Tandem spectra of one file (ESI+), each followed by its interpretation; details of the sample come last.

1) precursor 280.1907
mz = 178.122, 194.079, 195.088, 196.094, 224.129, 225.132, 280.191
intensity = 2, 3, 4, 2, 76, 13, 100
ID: Likely formula C16H25NO3 ([M+H]+, ion C16H26NO3+). Confidence 0.97. RT 5.8 min.

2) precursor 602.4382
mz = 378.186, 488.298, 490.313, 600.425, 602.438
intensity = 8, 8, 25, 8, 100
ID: Assigned ions: 490.313 C26H45NNaO6+, 488.298 C26H43NNaO6+, 378.186 C18H29NNaO6+. Composition C34H61NNaO6+; not identified further. Class: Benzene and substituted derivatives. Confidence 0.91. RT 8.9 min.

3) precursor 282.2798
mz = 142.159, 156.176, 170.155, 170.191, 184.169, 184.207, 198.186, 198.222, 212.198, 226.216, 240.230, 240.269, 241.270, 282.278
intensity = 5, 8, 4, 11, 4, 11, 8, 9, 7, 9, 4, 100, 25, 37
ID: Fragments: 240.269 C16H34N+, 170.191 C11H24N+. Composition C18H36NO+; not identified further. Confidence 1.00. RT 7.3 min.
Possible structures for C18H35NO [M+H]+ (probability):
- CCCCCCC=CCCCCCCCCNC(C)=O (in silico): 16%
- none of these: 84%

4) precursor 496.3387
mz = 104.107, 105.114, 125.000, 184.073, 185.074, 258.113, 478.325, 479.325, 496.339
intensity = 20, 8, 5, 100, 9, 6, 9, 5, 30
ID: Fragments: 478.325 C24H49NO6P+, 184.073 C5H15NO4P+, 104.107 C5H14NO+. lysophosphatidylcholine; LPC 16:0; C24H50NO7P; [M+H]+. RT 5.9 min.

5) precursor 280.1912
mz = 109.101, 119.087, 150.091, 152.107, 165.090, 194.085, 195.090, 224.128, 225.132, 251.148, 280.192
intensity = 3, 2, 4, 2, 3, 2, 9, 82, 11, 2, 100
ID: Fragments: 224.128 C12H18NO3+, 165.090 C10H13O2+, 150.091 C9H12NO+. Likely formula C16H25NO3 ([M+H]+, ion C16H26NO3+). Confidence 0.97. RT 5.8 min.

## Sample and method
Source: Capsicum annuum
Instrument: maXis
Sample: material: dry fruit; method: maXis QTOF, C18, positive mode
Study: 3D Nightshade MaXis
